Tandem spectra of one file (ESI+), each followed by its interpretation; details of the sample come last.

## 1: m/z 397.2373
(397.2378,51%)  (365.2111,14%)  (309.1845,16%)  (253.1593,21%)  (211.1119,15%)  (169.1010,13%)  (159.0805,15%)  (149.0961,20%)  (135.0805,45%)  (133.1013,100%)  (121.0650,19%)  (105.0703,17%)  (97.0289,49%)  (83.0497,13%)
Composition C25H33O4+; not identified further. Retention 569 s.
Assigned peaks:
- 83.0497 C5H7O+
- 97.0289 C5H5O2+
- 105.0703 C8H9+
- 121.0650 C8H9O+
- 159.0805 C11H11O+
- 169.1010 C13H13+
- 211.1119 C15H15O+
- 253.1593 C18H21O+
- 309.1845 C21H25O2+
- 365.2111 C24H29O3+
- 397.2378 C25H33O4+ precursor

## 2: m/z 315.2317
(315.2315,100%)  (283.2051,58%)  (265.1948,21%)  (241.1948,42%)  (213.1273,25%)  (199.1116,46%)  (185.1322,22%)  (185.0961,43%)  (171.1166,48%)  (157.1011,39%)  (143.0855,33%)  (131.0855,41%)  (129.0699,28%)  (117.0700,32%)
Composition C21H31O2+; not identified further. Retention 585 s.
Assigned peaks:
- 117.0700 C9H9+
- 129.0699 C10H9+
- 131.0855 C10H11+
- 143.0855 C11H11+
- 157.1011 C12H13+
- 171.1166 C13H15+
- 185.0961 C13H13O+
- 185.1322 C14H17+
- 199.1116 C14H15O+
- 213.1273 C15H17O+
- 241.1948 C18H25+
- 265.1948 C20H25+
- 283.2051 C20H27O+
- 315.2315 C21H31O2+ precursor

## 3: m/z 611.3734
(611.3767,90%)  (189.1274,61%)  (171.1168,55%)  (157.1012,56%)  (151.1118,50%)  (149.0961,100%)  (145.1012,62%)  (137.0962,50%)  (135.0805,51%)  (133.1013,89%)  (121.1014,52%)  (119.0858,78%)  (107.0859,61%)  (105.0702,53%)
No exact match. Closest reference: Astaxanthin, CC(C=CC=C(C)C=CC1C(C)C(=O)C(=O)CC1(C)C)=CC=CC=C(C)C=CC=C(C)C=CC1C(C)C(=O)C(=O)CC1(C)C ([M+H]+ 597.3938), shifted by +13.9793 (+O -H2). Formula C40H50O5, [M+H]+. The formula is firmer than the structure. Retention 578 s.
Assigned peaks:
- 105.0702 C8H9+
- 107.0859 C8H11+
- 119.0858 C9H11+
- 137.0962 C9H13O+
- 157.1012 C12H13+
- 171.1168 C13H15+
- 189.1274 C13H17O+
- 611.3767 C40H51O5+ precursor

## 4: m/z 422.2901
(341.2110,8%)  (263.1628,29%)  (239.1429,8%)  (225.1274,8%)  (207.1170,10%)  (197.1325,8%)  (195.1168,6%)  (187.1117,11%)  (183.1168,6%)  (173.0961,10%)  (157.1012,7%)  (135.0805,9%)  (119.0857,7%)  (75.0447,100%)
Ion C24H40NO5+, likely [M+NH4]+ of C24H36O5; structure open. Retention 575 s.
Assigned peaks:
- 75.0447 C3H7O2+
- 119.0857 C9H11+
- 157.1012 C12H13+
- 173.0961 C12H13O+
- 183.1168 C14H15+
- 187.1117 C13H15O+
- 195.1168 C15H15+
- 197.1325 C15H17+
- 207.1170 C16H15+
- 225.1274 C16H17O+
- 341.2110 C22H29O3+

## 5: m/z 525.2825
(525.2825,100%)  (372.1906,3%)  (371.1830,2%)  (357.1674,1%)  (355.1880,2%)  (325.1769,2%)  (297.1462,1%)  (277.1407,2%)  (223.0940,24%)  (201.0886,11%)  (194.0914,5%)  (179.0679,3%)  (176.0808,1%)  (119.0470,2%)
Ion C29H42NaO7+, likely [M+Na]+ of C29H42O7; structure open. Retention 573 s.
Assigned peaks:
- 119.0470 C6H8NaO+
- 179.0679 C8H12NaO3+
- 201.0886 C11H14NaO2+
- 223.0940 C10H16NaO4+
- 277.1407 C14H22NaO4+
- 297.1462 C17H22NaO3+
- 325.1769 C19H26NaO3+
- 355.1880 C20H28NaO4+
- 357.1674 C19H26NaO5+
- 371.1830 C20H28NaO5+
- 372.1906 C20H29NaO5+•
- 525.2825 C29H42NaO7+ precursor

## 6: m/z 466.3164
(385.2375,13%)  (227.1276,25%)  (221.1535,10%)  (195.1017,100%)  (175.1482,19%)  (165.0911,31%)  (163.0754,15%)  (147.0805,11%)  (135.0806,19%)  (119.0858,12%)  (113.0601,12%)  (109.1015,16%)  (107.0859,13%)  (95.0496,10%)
Ion C26H44NO6+, likely [M+NH4]+ of C26H40O6; structure open. Retention 591 s.
Assigned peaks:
- 95.0496 C6H7O+
- 107.0859 C8H11+
- 109.1015 C8H13+
- 113.0601 C6H9O2+
- 119.0858 C9H11+
- 147.0805 C10H11O+
- 163.0754 C10H11O2+
- 165.0911 C10H13O2+
- 175.1482 C13H19+
- 195.1017 C11H15O3+
- 221.1535 C14H21O2+
- 227.1276 C12H19O4+
- 385.2375 C24H33O4+

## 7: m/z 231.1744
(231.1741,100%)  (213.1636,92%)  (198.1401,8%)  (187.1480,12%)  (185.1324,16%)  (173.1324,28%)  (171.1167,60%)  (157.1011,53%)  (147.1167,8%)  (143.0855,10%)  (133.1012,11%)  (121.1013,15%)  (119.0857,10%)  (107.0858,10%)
Composition C16H23O+; not identified further. Retention 583 s.
Assigned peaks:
- 107.0858 C8H11+
- 119.0857 C9H11+
- 143.0855 C11H11+
- 147.1167 C11H15+
- 157.1011 C12H13+
- 171.1167 C13H15+
- 173.1324 C13H17+
- 185.1324 C14H17+
- 187.1480 C14H19+
- 213.1636 C16H21+
- 231.1741 C16H23O+ precursor

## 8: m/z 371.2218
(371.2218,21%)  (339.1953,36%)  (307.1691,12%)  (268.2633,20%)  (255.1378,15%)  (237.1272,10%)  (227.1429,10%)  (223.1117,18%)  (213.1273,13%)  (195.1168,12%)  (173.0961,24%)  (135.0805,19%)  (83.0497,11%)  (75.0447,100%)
Composition C23H31O4+; not identified further. Retention 583 s.
Assigned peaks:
- 75.0447 C3H7O2+
- 83.0497 C5H7O+
- 173.0961 C12H13O+
- 195.1168 C15H15+
- 213.1273 C15H17O+
- 223.1117 C16H15O+
- 227.1429 C16H19O+
- 237.1272 C17H17O+
- 255.1378 C17H19O2+
- 307.1691 C21H23O2+
- 339.1953 C22H27O3+
- 371.2218 C23H31O4+ precursor

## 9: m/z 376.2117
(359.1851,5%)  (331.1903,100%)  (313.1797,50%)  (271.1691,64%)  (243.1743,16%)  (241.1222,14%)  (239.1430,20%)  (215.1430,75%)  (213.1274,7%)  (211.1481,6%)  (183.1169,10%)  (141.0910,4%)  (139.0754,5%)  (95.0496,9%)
Composition C21H30NO5+; not identified further. Retention 573 s.
Assigned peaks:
- 95.0496 C6H7O+
- 139.0754 C8H11O2+
- 141.0910 C8H13O2+
- 183.1169 C14H15+
- 211.1481 C16H19+
- 213.1274 C15H17O+
- 215.1430 C15H19O+
- 239.1430 C17H19O+
- 241.1222 C16H17O2+
- 243.1743 C17H23O+
- 271.1691 C18H23O2+
- 313.1797 C20H25O3+
- 331.1903 C20H27O4+
- 359.1851 C21H27O5+

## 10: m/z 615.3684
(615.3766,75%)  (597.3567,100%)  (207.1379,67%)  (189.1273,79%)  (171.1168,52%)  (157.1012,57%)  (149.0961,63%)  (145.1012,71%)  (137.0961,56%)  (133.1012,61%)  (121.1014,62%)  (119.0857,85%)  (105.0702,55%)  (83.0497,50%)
No annotation. Retention 575 s.

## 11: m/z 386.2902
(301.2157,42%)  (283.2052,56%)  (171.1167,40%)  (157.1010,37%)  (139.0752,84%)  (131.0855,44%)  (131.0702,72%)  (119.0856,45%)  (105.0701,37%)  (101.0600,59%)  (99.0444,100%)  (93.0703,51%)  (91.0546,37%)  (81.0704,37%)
Ion C21H40NO5+, likely [M+NH4]+ of C21H36O5; structure open. Retention 584 s.
Assigned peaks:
- 81.0704 C6H9+
- 91.0546 C7H7+
- 93.0703 C7H9+
- 99.0444 C5H7O2+
- 101.0600 C5H9O2+
- 105.0701 C8H9+
- 119.0856 C9H11+
- 131.0702 C6H11O3+
- 131.0855 C10H11+
- 139.0752 C8H11O2+
- 157.1010 C12H13+
- 171.1167 C13H15+
- 283.2052 C20H27O+
- 301.2157 C20H29O2+

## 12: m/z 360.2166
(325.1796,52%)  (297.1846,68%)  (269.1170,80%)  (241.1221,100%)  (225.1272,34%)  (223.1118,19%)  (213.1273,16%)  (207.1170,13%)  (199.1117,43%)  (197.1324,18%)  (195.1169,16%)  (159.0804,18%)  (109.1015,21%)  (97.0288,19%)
Ion C21H30NO4+, likely [M+NH4]+ of C21H26O4; structure open. Retention 565 s.
Assigned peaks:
- 97.0288 C5H5O2+
- 109.1015 C8H13+
- 159.0804 C11H11O+
- 195.1169 C15H15+
- 197.1324 C15H17+
- 199.1117 C14H15O+
- 213.1273 C15H17O+
- 225.1272 C16H17O+
- 241.1221 C16H17O2+
- 297.1846 C20H25O2+
- 325.1796 C21H25O3+

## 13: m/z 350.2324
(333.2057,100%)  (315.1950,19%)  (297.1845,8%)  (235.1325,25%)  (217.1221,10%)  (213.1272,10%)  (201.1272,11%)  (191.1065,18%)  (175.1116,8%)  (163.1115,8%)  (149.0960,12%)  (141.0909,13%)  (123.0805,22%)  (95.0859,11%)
Ion C20H32NO4+, likely [M+NH4]+ of C20H28O4; structure open. Retention 571 s.
Assigned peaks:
- 95.0859 C7H11+
- 141.0909 C8H13O2+
- 163.1115 C11H15O+
- 175.1116 C12H15O+
- 191.1065 C12H15O2+
- 201.1272 C14H17O+
- 217.1221 C14H17O2+
- 235.1325 C14H19O3+
- 297.1845 C20H25O2+
- 315.1950 C20H27O3+
- 333.2057 C20H29O4+

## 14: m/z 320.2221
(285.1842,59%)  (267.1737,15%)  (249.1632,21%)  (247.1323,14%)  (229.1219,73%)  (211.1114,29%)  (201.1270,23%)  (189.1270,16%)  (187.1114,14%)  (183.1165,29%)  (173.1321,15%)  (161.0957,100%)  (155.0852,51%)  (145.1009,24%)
Ion C19H30NO3+, likely [M+NH4]+ of C19H26O3; structure open. Retention 568 s.
Assigned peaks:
- 155.0852 C12H11+
- 161.0957 C11H13O+
- 173.1321 C13H17+
- 187.1114 C13H15O+
- 189.1270 C13H17O+
- 201.1270 C14H17O+
- 247.1323 C15H19O3+
- 249.1632 C19H21+
- 267.1737 C19H23O+
- 285.1842 C19H25O2+

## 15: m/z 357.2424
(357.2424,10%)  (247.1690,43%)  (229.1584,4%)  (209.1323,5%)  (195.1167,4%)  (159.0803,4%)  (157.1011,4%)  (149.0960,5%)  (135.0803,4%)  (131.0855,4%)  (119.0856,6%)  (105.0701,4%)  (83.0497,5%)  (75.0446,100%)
Composition C23H33O3+; not identified further. Retention 570 s.
Assigned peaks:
- 75.0446 C3H7O2+
- 83.0497 C5H7O+
- 105.0701 C8H9+
- 119.0856 C9H11+
- 131.0855 C10H11+
- 157.1011 C12H13+
- 159.0803 C11H11O+
- 195.1167 C15H15+
- 209.1323 C16H17+
- 229.1584 C16H21O+
- 247.1690 C16H23O2+
- 357.2424 C23H33O3+ precursor

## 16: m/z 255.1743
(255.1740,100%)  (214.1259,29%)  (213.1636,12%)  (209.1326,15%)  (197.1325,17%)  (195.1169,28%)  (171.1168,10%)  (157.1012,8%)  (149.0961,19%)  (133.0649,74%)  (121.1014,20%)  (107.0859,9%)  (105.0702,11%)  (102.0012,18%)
Composition C18H23O+; not identified further. Retention 570 s.
Assigned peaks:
- 105.0702 C8H9+
- 107.0859 C8H11+
- 133.0649 C9H9O+
- 157.1012 C12H13+
- 171.1168 C13H15+
- 195.1169 C15H15+
- 197.1325 C15H17+
- 209.1326 C16H17+
- 213.1636 C16H21+
- 255.1740 C18H23O+ precursor

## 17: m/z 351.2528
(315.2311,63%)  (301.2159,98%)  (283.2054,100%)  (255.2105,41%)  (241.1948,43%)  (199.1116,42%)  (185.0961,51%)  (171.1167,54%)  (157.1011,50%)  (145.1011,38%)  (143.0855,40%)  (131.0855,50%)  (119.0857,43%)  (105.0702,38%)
Level 3: related to the [M+H-H2O]+ ion of Pgf2alpha isopropyl ester, CCCCCC(O)C=CC1C(O)CC(O)C1CC=CCCCC(=O)OC(C)C, with -C2H4 (-28.0313 Da). That gives C21H35O4+. The scaffold is a hypothesis. Retention 585 s.
Assigned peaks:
- 105.0702 C8H9+
- 119.0857 C9H11+
- 131.0855 C10H11+
- 143.0855 C11H11+
- 157.1011 C12H13+
- 171.1167 C13H15+
- 185.0961 C13H13O+
- 241.1948 C18H25+
- 255.2105 C19H27+
- 283.2054 C20H27O+
- 301.2159 C20H29O2+
- 315.2311 C21H31O2+

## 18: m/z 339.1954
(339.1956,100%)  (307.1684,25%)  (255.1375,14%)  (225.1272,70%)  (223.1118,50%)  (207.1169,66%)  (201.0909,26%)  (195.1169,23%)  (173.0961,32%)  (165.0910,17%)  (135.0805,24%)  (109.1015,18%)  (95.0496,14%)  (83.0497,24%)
Composition C22H27O3+; not identified further. Retention 581 s.
Assigned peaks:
- 83.0497 C5H7O+
- 95.0496 C6H7O+
- 109.1015 C8H13+
- 165.0910 C10H13O2+
- 173.0961 C12H13O+
- 195.1169 C15H15+
- 201.0909 C13H13O2+
- 207.1169 C16H15+
- 223.1118 C16H15O+
- 225.1272 C16H17O+
- 255.1375 C17H19O2+
- 307.1684 C21H23O2+
- 339.1956 C22H27O3+ precursor

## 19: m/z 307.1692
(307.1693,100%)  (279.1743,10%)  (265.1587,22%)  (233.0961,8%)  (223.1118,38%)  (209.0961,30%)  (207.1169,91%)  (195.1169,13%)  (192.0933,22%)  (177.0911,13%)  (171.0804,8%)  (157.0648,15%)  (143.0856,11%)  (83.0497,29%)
Composition C21H23O2+; not identified further. Retention 584 s.
Assigned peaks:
- 83.0497 C5H7O+
- 143.0856 C11H11+
- 157.0648 C11H9O+
- 171.0804 C12H11O+
- 177.0911 C11H13O2+
- 192.0933 C15H12+•
- 195.1169 C15H15+
- 207.1169 C16H15+
- 209.0961 C15H13O+
- 223.1118 C16H15O+
- 233.0961 C17H13O+
- 265.1587 C19H21O+
- 279.1743 C20H23O+
- 307.1693 C21H23O2+ precursor

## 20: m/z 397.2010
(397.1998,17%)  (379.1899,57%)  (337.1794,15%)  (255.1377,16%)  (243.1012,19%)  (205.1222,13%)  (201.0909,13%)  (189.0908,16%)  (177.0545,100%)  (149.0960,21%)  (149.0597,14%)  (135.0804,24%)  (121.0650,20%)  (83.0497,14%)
Composition C24H29O5+; not identified further. Retention 580 s.
Assigned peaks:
- 83.0497 C5H7O+
- 121.0650 C8H9O+
- 149.0597 C9H9O2+
- 177.0545 C10H9O3+
- 189.0908 C12H13O2+
- 201.0909 C13H13O2+
- 205.1222 C13H17O2+
- 243.1012 C15H15O3+
- 255.1377 C17H19O2+
- 337.1794 C22H25O3+
- 379.1899 C24H27O4+
- 397.1998 C24H29O5+ precursor

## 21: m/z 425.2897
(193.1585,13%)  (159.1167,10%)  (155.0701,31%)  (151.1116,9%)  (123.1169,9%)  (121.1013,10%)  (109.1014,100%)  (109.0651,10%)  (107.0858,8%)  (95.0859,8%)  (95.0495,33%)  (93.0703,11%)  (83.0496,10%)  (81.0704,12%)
Composition C24H41O6+; not identified further. Retention 577 s.
Assigned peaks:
- 81.0704 C6H9+
- 83.0496 C5H7O+
- 93.0703 C7H9+
- 95.0495 C6H7O+
- 95.0859 C7H11+
- 107.0858 C8H11+
- 109.0651 C7H9O+
- 109.1014 C8H13+
- 123.1169 C9H15+
- 151.1116 C10H15O+
- 155.0701 C8H11O3+
- 159.1167 C12H15+
- 193.1585 C13H21O+

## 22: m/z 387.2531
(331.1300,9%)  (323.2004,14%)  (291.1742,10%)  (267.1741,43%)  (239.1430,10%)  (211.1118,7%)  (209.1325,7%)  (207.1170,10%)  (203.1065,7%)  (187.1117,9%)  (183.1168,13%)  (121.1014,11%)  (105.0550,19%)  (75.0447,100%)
Composition C24H35O4+; not identified further. Retention 575 s.
Assigned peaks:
- 75.0447 C3H7O2+
- 105.0550 C4H9O3+
- 183.1168 C14H15+
- 187.1117 C13H15O+
- 203.1065 C13H15O2+
- 207.1170 C16H15+
- 209.1325 C16H17+
- 211.1118 C15H15O+
- 239.1430 C17H19O+
- 267.1741 C19H23O+
- 291.1742 C21H23O+
- 323.2004 C22H27O2+

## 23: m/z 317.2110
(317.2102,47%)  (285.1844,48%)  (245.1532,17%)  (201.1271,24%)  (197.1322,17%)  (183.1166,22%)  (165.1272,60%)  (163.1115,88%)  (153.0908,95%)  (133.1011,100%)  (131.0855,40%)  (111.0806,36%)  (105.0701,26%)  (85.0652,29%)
Composition C20H29O3+; not identified further. Retention 589 s.
Assigned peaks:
- 85.0652 C5H9O+
- 105.0701 C8H9+
- 111.0806 C7H11O+
- 131.0855 C10H11+
- 153.0908 C9H13O2+
- 163.1115 C11H15O+
- 165.1272 C11H17O+
- 183.1166 C14H15+
- 197.1322 C15H17+
- 201.1271 C14H17O+
- 245.1532 C16H21O2+
- 285.1844 C19H25O2+
- 317.2102 C20H29O3+ precursor

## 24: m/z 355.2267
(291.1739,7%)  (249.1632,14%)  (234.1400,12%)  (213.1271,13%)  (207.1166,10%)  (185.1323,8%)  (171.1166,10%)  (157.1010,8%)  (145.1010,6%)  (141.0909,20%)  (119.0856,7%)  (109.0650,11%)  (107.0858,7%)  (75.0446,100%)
Composition C23H31O3+; not identified further. Retention 589 s.
Assigned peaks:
- 75.0446 C3H7O2+
- 107.0858 C8H11+
- 109.0650 C7H9O+
- 119.0856 C9H11+
- 141.0909 C8H13O2+
- 157.1010 C12H13+
- 171.1166 C13H15+
- 185.1323 C14H17+
- 207.1166 C16H15+
- 213.1271 C15H17O+
- 234.1400 C18H18+•
- 249.1632 C19H21+
- 291.1739 C21H23O+

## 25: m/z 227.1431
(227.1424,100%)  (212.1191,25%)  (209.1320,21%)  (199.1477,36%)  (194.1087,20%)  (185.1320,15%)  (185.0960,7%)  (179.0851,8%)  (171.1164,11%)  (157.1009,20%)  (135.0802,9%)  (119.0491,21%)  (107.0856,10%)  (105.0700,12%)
Composition C16H19O+; not identified further. Retention 598 s.
Assigned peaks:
- 105.0700 C8H9+
- 107.0856 C8H11+
- 119.0491 C8H7O+
- 157.1009 C12H13+
- 171.1164 C13H15+
- 179.0851 C14H11+
- 185.0960 C13H13O+
- 185.1320 C14H17+
- 194.1087 C15H14+•
- 199.1477 C15H19+
- 209.1320 C16H17+
- 212.1191 C15H16O+•
- 227.1424 C16H19O+ precursor

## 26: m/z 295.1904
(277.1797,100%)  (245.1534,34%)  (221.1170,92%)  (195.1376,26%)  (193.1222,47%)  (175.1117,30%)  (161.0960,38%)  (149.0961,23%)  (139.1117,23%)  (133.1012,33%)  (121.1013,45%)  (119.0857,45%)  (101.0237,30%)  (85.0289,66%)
Composition C17H27O4+; not identified further. This ion alone may not settle the call. Retention 578 s.
Assigned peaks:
- 85.0289 C4H5O2+
- 101.0237 C4H5O3+
- 119.0857 C9H11+
- 139.1117 C9H15O+
- 161.0960 C11H13O+
- 175.1117 C12H15O+
- 193.1222 C12H17O2+
- 195.1376 C12H19O2+
- 221.1170 C13H17O3+
- 245.1534 C16H21O2+
- 277.1797 C17H25O3+

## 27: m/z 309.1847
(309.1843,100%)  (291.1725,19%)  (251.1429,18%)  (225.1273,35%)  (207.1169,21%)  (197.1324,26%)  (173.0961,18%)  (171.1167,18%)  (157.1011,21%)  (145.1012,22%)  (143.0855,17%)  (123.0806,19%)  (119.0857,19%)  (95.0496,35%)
Composition C21H25O2+; not identified further. Retention 565 s.
Assigned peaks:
- 95.0496 C6H7O+
- 119.0857 C9H11+
- 143.0855 C11H11+
- 157.1011 C12H13+
- 171.1167 C13H15+
- 173.0961 C12H13O+
- 197.1324 C15H17+
- 207.1169 C16H15+
- 225.1273 C16H17O+
- 251.1429 C18H19O+
- 309.1843 C21H25O2+ precursor

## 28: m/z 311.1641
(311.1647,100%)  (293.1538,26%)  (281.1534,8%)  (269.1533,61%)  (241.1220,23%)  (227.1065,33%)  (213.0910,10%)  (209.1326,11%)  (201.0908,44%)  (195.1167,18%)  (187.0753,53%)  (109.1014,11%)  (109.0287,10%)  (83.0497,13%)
Composition C20H23O3+; not identified further. Retention 580 s.
Assigned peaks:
- 83.0497 C5H7O+
- 109.0287 C6H5O2+
- 109.1014 C8H13+
- 187.0753 C12H11O2+
- 195.1167 C15H15+
- 201.0908 C13H13O2+
- 209.1326 C16H17+
- 213.0910 C14H13O2+
- 227.1065 C15H15O2+
- 241.1220 C16H17O2+
- 269.1533 C18H21O2+
- 281.1534 C19H21O2+
- 293.1538 C20H21O2+
- 311.1647 C20H23O3+ precursor

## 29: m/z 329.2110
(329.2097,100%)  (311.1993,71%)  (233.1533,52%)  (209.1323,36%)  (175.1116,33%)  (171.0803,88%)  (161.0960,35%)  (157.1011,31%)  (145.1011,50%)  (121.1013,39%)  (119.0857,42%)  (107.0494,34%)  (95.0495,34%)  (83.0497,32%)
Composition C21H29O3+; not identified further. Retention 572 s.
Assigned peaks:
- 83.0497 C5H7O+
- 95.0495 C6H7O+
- 107.0494 C7H7O+
- 119.0857 C9H11+
- 157.1011 C12H13+
- 161.0960 C11H13O+
- 171.0803 C12H11O+
- 175.1116 C12H15O+
- 209.1323 C16H17+
- 233.1533 C15H21O2+
- 329.2097 C21H29O3+ precursor

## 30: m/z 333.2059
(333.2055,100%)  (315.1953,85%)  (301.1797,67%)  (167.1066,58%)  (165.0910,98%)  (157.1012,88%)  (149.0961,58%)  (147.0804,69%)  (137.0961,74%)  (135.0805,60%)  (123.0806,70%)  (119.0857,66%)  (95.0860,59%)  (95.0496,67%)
Composition C20H29O4+; not identified further. Retention 592 s.
Assigned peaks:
- 95.0496 C6H7O+
- 95.0860 C7H11+
- 119.0857 C9H11+
- 137.0961 C9H13O+
- 147.0804 C10H11O+
- 157.1012 C12H13+
- 165.0910 C10H13O2+
- 167.1066 C10H15O2+
- 301.1797 C19H25O3+
- 315.1953 C20H27O3+
- 333.2055 C20H29O4+ precursor

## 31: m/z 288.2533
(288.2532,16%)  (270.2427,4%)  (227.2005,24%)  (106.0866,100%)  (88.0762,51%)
[M+H]+ of C16H33NO3: Lauryl diethanolamide, CCCCCCCCCCCC(=O)N(CCO)CCO, or an isomer much like it. Retention 583 s.
Assigned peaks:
- 88.0762 C4H10NO+
- 106.0866 C4H12NO2+
- 227.2005 C14H27O2+
- 270.2427 C16H32NO2+
- 288.2532 C16H34NO3+ precursor
Possible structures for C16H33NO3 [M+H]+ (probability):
- Lauryl diethanolamide, CCCCCCCCCCCC(=O)N(CCO)CCO (0.16)
- something else (0.84)

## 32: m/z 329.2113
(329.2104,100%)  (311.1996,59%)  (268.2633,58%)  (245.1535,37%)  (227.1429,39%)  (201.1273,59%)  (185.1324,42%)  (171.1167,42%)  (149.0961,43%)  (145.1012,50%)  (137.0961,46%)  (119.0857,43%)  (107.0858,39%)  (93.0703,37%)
Composition C21H29O3+; not identified further. Retention 595 s.
Assigned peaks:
- 93.0703 C7H9+
- 107.0858 C8H11+
- 119.0857 C9H11+
- 137.0961 C9H13O+
- 171.1167 C13H15+
- 185.1324 C14H17+
- 201.1273 C14H17O+
- 227.1429 C16H19O+
- 245.1535 C16H21O2+
- 329.2104 C21H29O3+ precursor
Possible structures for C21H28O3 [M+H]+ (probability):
- CC(C=CC1=C(C)C(=O)C(=CO)CC1(C)C)=CC=CC(C)=CCO (0.07)
- COC1(C)C=C(C)C(C=CC(C)=CC=CC(C)=CC(=O)O)C(C)=C1 (0.04)
- something else (0.89)

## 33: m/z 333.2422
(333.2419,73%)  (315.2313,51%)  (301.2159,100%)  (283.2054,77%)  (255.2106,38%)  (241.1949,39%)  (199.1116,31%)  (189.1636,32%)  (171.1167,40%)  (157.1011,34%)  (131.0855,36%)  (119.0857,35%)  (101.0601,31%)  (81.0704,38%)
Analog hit: PGB1 | CCCCCC(O)C=CC1=C(CCCCCCC(=O)O)C(=O)CC1 | [M+H-H2O]+ | delta +14.0157 | +CH2. That gives C21H33O3+. The scaffold is a hypothesis. Retention 585 s.
Assigned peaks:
- 81.0704 C6H9+
- 101.0601 C5H9O2+
- 119.0857 C9H11+
- 131.0855 C10H11+
- 157.1011 C12H13+
- 171.1167 C13H15+
- 241.1949 C18H25+
- 255.2106 C19H27+
- 283.2054 C20H27O+
- 301.2159 C20H29O2+
- 315.2313 C21H31O2+
- 333.2419 C21H33O3+ precursor

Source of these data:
Study organism: Bacillariophyta
MS platform: Q Exactive
Preparation in this study: Culture extracts concentrated by PPL solid-phase extraction; analysed on a Q Exactive LC-MS.
Extract: PPL solid-phase extraction
Data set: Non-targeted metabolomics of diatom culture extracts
Tags: Diatom, Exometabolome, Environmental Metabolomics
